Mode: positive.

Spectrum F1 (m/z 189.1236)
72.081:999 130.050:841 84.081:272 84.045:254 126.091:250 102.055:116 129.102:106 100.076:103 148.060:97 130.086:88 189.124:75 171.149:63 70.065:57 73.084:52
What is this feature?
Ion formula C8H17N2O3+; adduct and structure open. Possibly formed in the source. RT = 21 s.
Peaks:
70.065 C4H8N+
72.081 C4H10N+
84.045 C4H6NO+
84.081 C5H10N+
100.076 C5H10NO+ (loss of C3H7NO2)
102.055 C4H8NO2+ (loss of C4H9NO)
126.091 C7H12NO+ (loss of CH5NO2)
129.102 C6H13N2O+ (loss of C2H4O2)
130.050 C5H8NO3+ (loss of C3H9N)
130.086 C6H12NO2+ (loss of C2H5NO)
189.124 C8H17N2O3+ precursor

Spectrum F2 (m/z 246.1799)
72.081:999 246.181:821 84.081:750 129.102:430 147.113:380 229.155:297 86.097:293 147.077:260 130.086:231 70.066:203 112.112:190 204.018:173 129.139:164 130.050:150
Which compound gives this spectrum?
Likely formula C11H23N3O3 ([M+H]+, ion C11H24N3O3+). Likely class: Carboxylic acids and derivatives. RT = 19 s.
Peaks:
70.066 C4H8N+
72.081 C4H10N+
84.081 C5H10N+
86.097 C5H12N+
112.112 C7H14N+
129.102 C6H13N2O+
129.139 C7H17N2+
130.050 C5H8NO3+
130.086 C6H12NO2+
147.077 C5H11N2O3+ (loss of C6H13N)
147.113 C6H15N2O2+ (loss of C5H9NO)
229.155 C11H21N2O3+ (loss of NH3)
246.181 C11H24N3O3+ precursor
Possible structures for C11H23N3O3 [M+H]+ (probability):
45% N8-succinylspermidine, NCCCNCCCCNC(=O)CCC(=O)O
55% none of these

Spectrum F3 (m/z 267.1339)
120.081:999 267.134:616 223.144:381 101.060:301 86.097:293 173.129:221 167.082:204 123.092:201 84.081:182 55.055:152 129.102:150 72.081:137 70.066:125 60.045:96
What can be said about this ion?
Ion formula probably C13H19N2O4+. RT = 30 s.
Peaks:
55.055 C4H7+
60.045 C2H6NO+
70.066 C4H8N+
72.081 C4H10N+
84.081 C5H10N+
86.097 C5H12N+
101.060 C5H9O2+
120.081 C8H10N+
123.092 C7H11N2+
129.102 C6H13N2O+
167.082 C8H11N2O2+
223.144 C12H19N2O2+ (loss of CO2)
267.134 C13H19N2O4+ precursor

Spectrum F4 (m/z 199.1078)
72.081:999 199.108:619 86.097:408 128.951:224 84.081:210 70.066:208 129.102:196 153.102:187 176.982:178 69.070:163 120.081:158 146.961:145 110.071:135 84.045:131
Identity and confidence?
Ion formula C9H15N2O3+; adduct and structure open. RT = 30 s.
Peaks:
69.070 C5H9+
70.066 C4H8N+
72.081 C4H10N+
84.045 C4H6NO+
84.081 C5H10N+
86.097 C5H12N+
120.081 C8H10N+ (loss of CH5NO3)
129.102 C6H13N2O+ (loss of C3H2O2)
153.102 C8H13N2O+ (loss of CH2O2)
199.108 C9H15N2O3+ precursor

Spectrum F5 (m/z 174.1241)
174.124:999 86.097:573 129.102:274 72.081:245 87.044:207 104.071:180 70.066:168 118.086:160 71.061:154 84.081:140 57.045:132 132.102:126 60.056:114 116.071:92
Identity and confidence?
Likely formula C7H15N3O2 ([M+H]+, ion C7H16N3O2+). RT = 25 s.
Peaks:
57.045 C2H5N2+
70.066 C4H8N+
71.061 C3H7N2+
72.081 C4H10N+
84.081 C5H10N+ (loss of C2H6N2O2)
86.097 C5H12N+ (loss of C2H4N2O2)
87.044 C4H7O2+ (loss of C3H9N3)
104.071 C4H10NO2+ (loss of C3H6N2)
116.071 C5H10NO2+ (loss of C2H6N2)
118.086 C5H12NO2+ (loss of C2H4N2)
129.102 C6H13N2O+ (loss of CH3NO)
132.102 C6H14NO2+ (loss of CH2N2)
174.124 C7H16N3O2+ precursor
Possible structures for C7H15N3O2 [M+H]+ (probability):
12% CN=C(NC)NCCCC(=O)O (in silico)
88% none of these

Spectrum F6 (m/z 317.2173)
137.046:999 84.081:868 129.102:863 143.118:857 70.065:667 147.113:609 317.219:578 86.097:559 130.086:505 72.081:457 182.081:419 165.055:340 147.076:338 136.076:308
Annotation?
Likely formula C14H28N4O4 ([M+H]+, ion C14H29N4O4+). RT = 22 s.
Peaks:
70.065 C4H8N+
72.081 C4H10N+
84.081 C5H10N+
86.097 C5H12N+
129.102 C6H13N2O+
130.086 C6H12NO2+
136.076 C8H10NO+
137.046 C5H5N4O+
143.118 C7H15N2O+
147.076 C5H11N2O3+
147.113 C6H15N2O2+
165.055 C9H9O3+
317.219 C14H29N4O4+ precursor
Possible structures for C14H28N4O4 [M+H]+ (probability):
6% glycylisoleucyllysine, CCC(C)C(NC(=O)CN)C(=O)NC(CCCCN)C(=O)O
3% leucylglycyllysine, CC(C)CC(N)C(=O)NCC(=O)NC(CCCCN)C(=O)O
3% isoleucylglycyllysine, CCC(C)C(N)C(=O)NCC(=O)NC(CCCCN)C(=O)O
88% none of these

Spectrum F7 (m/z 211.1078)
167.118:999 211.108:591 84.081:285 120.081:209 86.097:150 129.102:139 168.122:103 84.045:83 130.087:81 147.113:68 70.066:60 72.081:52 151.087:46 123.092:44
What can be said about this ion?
Ion formula C10H15N2O3+; adduct and structure open. RT = 23 s.
Peaks:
70.066 C4H8N+
72.081 C4H10N+
84.045 C4H6NO+
84.081 C5H10N+
86.097 C5H12N+
120.081 C8H10N+ (loss of C2H5NO3)
123.092 C7H11N2+ (loss of C3H4O3)
129.102 C6H13N2O+ (loss of C4H2O2)
130.087 C6H12NO2+ (loss of C4H3NO)
151.087 C8H11N2O+ (loss of C2H4O2)
167.118 C9H15N2O+ (loss of CO2)
211.108 C10H15N2O3+ precursor

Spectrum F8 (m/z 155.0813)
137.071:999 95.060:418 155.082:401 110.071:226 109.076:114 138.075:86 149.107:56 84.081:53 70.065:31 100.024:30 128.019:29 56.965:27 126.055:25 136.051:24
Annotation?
Likely formula C7H10N2O2 ([M+H]+, ion C7H11N2O2+). RT = 21 s.
Peaks:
84.081 C5H10N+ (loss of C2HNO2)
95.060 C5H7N2+ (loss of C2H4O2)
109.076 C6H9N2+ (loss of CH2O2)
137.071 C7H9N2O+ (loss of H2O)
155.082 C7H11N2O2+ precursor
Possible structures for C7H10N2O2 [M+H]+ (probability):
13% 3-(1-methylimidazol-4-yl)propanoic acid, Cn1cnc(CCC(=O)O)c1
87% none of these

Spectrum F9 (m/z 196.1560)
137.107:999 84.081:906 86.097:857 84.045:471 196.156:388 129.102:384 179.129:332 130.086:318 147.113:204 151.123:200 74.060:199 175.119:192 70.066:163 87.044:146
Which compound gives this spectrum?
Ion formula C9H18N5+; adduct and structure open. RT = 22 s.
Peaks:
70.066 C4H8N+
84.081 C5H10N+
86.097 C5H12N+
137.107 C8H13N2+ (loss of CH5N3)
179.129 C9H15N4+ (loss of NH3)
196.156 C9H18N5+ precursor
Possible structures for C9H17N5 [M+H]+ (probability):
15% 2-[4-(5-methyl-1H-imidazol-4-yl)butyl]guanidine, Cc1[nH]cnc1CCCCN=C(N)N
12% N=C(N)NCCCCCc1cnc[nH]1 (in silico)
73% none of these

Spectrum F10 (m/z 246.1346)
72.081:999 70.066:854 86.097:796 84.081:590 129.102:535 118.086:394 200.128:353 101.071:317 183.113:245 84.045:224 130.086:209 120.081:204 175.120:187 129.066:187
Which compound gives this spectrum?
Likely formula C11H19NO5 ([M+H]+, ion C11H20NO5+). RT = 27 s.
Peaks:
70.066 C4H8N+
72.081 C4H10N+
84.045 C4H6NO+
84.081 C5H10N+
86.097 C5H12N+
118.086 C5H12NO2+
120.081 C8H10N+
130.086 C6H12NO2+
200.128 C10H18NO3+ (loss of CH2O2)

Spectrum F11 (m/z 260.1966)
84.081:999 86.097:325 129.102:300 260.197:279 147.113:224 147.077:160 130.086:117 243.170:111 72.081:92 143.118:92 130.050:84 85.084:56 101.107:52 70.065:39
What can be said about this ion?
H-Lys-Leu-OH, CC(C)CC(NC(=O)C(N)CCCCN)C(=O)O or a close isomer (C12H25N3O3, [M+H]+). Likely class: Carboxylic acids and derivatives. RT = 23 s.
Peaks:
72.081 C4H10N+
84.081 C5H10N+
86.097 C5H12N+
101.107 C5H13N2+
129.102 C6H13N2O+
130.050 C5H8NO3+
130.086 C6H12NO2+
143.118 C7H15N2O+
147.077 C5H11N2O3+
147.113 C6H15N2O2+
243.170 C12H23N2O3+ (loss of NH3)
260.197 C12H26N3O3+ precursor
Possible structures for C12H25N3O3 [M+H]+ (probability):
46% H-Lys-Leu-OH, CC(C)CC(NC(=O)C(N)CCCCN)C(=O)O
4% Lysyl-Isoleucine, CCC(C)C(NC(=O)C(N)CCCCN)C(=O)O
50% none of these

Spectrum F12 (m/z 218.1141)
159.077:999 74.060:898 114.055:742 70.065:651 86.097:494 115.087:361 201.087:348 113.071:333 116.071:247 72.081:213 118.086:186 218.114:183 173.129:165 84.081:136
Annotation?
Tentative: Acetylcitrulline (C8H15N3O4, [M+H]+), O=C(O)C(CCCNC(N)=O)NC(C)=O, or a close isomer. RT = 23 s.
Peaks:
70.065 C4H8N+
113.071 C5H9N2O+
114.055 C5H8NO2+
115.087 C5H11N2O+
159.077 C6H11N2O3+ (loss of C2H5NO)
201.087 C8H13N2O4+ (loss of NH3)
218.114 C8H16N3O4+ precursor

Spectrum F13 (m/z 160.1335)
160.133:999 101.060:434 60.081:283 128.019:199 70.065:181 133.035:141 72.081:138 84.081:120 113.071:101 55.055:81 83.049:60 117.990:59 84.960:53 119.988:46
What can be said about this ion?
Ion formula C8H18NO2+; adduct and structure open. RT = 18 s.
Peaks:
55.055 C4H7+
60.081 C3H10N+
70.065 C4H8N+ (loss of C4H10O2)
72.081 C4H10N+ (loss of C4H8O2)
83.049 C5H7O+ (loss of C3H11NO)
84.081 C5H10N+ (loss of C3H8O2)
101.060 C5H9O2+ (loss of C3H9N)
160.133 C8H18NO2+ precursor

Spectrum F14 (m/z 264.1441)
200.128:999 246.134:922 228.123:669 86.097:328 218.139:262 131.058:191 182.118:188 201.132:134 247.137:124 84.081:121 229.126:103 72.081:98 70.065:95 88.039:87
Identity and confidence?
Likely formula C11H21NO6 ([M+H]+, ion C11H22NO6+). Likely class: Carboxylic acids and derivatives. RT = 26 s.
Peaks:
70.065 C4H8N+
72.081 C4H10N+
84.081 C5H10N+
86.097 C5H12N+
88.039 C3H6NO2+
182.118 C10H16NO2+ (loss of CH6O4)
200.128 C10H18NO3+ (loss of CH2O2 + H2O)
218.139 C10H20NO4+ (loss of CH2O2)
228.123 C11H18NO4+ (loss of 2 H2O)
246.134 C11H20NO5+ (loss of H2O)
Possible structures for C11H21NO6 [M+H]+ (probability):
19% CC(C)CC(NCC(=O)C(O)C(O)CO)C(=O)O
6% CC(C)CC(NCC1(O)OCC(O)C1O)C(=O)O (in silico)
75% none of these

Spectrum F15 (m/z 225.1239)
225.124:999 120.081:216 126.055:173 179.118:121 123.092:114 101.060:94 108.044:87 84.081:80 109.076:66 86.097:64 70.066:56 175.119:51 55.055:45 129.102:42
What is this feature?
Ion formula C11H17N2O3+; adduct and structure open. RT = 26 s.
Peaks:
55.055 C4H7+
70.066 C4H8N+
84.081 C5H10N+
86.097 C5H12N+
101.060 C5H9O2+
108.044 C6H6NO+
109.076 C6H9N2+
120.081 C8H10N+
123.092 C7H11N2+
126.055 C6H8NO2+ (loss of C5H9NO)
129.102 C6H13N2O+ (loss of C5H4O2)
179.118 C10H15N2O+ (loss of CH2O2)
225.124 C11H17N2O3+ precursor

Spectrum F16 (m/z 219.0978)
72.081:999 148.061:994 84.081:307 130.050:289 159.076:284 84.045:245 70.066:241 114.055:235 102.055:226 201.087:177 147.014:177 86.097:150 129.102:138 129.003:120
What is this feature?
Likely formula C8H14N2O5 ([M+H]+, ion C8H15N2O5+). RT = 20 s.
Peaks:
70.066 C4H8N+
72.081 C4H10N+
84.045 C4H6NO+
84.081 C5H10N+
86.097 C5H12N+
102.055 C4H8NO2+
114.055 C5H8NO2+
129.102 C6H13N2O+ (loss of C2H2O4)
130.050 C5H8NO3+ (loss of C3H7NO2)
148.061 C5H10NO4+ (loss of C3H5NO)
159.076 C6H11N2O3+ (loss of C2H4O2)
201.087 C8H13N2O4+ (loss of H2O)
Possible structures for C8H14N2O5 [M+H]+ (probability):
47% Alanine glutamate, CC(N)C(=O)NC(CCC(=O)O)C(=O)O
53% none of these

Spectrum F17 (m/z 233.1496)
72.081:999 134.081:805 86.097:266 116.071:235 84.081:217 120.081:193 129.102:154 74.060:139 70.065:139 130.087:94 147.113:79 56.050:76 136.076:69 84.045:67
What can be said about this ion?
Ion formula C10H21N2O4+; adduct and structure open. Likely class: Carboxylic acids and derivatives. RT = 30 s.
Peaks:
56.050 C3H6N+
70.065 C4H8N+
72.081 C4H10N+
74.060 C3H8NO+
84.045 C4H6NO+
84.081 C5H10N+
86.097 C5H12N+
116.071 C5H10NO2+
120.081 C8H10N+
129.102 C6H13N2O+
130.087 C6H12NO2+
134.081 C5H12NO3+ (loss of C5H9NO)
136.076 C8H10NO+ (loss of C2H11NO3)
147.113 C6H15N2O2+ (loss of C4H6O2)

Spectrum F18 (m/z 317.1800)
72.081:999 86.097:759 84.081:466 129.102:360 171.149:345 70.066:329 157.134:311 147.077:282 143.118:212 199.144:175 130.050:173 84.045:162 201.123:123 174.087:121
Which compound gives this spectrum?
Likely formula C13H24N4O5 ([M+H]+, ion C13H25N4O5+). RT = 29 s.
Peaks:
70.066 C4H8N+
72.081 C4H10N+
84.045 C4H6NO+
84.081 C5H10N+
86.097 C5H12N+
129.102 C6H13N2O+
130.050 C5H8NO3+
143.118 C7H15N2O+
147.077 C5H11N2O3+
157.134 C8H17N2O+
171.149 C9H19N2O+
174.087 C6H12N3O3+
199.144 C10H19N2O2+
201.123 C9H17N2O3+

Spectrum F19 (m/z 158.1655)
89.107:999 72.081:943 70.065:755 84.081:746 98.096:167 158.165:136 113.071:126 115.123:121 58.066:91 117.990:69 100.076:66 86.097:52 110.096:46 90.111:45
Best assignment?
Likely formula C8H19N3 ([M+H]+, ion C8H20N3+). RT = 15 s.
Peaks:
58.066 C3H8N+
70.065 C4H8N+ (loss of C4H12N2)
72.081 C4H10N+ (loss of C4H10N2)
84.081 C5H10N+ (loss of C3H10N2)
86.097 C5H12N+ (loss of C3H8N2)
89.107 C4H13N2+ (loss of C4H7N)
98.096 C6H12N+ (loss of C2H8N2)
115.123 C6H15N2+ (loss of C2H5N)
158.165 C8H20N3+ precursor
Possible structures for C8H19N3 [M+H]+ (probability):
15% NCC=CCNCCCCN (in silico)
3% CNCCCNCC=CCN (in silico)
82% none of these

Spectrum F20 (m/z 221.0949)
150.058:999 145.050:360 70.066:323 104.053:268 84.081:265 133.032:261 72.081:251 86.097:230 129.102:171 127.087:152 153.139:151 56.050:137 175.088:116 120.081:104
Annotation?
Likely formula C8H16N2O3S ([M+H]+, ion C8H17N2O3S+). RT = 27 s.
Peaks:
56.050 C3H6N+
70.066 C4H8N+
72.081 C4H10N+
84.081 C5H10N+
86.097 C5H12N+
104.053 C4H10NS+
120.081 C8H10N+
127.087 C6H11N2O+ (loss of C2H6O2S)
129.102 C6H13N2O+ (loss of C2H4O2S)
133.032 C5H9O2S+ (loss of C3H8N2O)
150.058 C5H12NO2S+ (loss of C3H5NO)
Possible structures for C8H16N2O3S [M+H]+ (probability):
30% Alanyl-methionine, CSCCC(NC(=O)C(C)N)C(=O)O
70% none of these

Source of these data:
Organism: Rattus norvegicus
Mass spectrometer: Q Exactive
Sample metadata: material: feces
Data set: ONR RatStudy
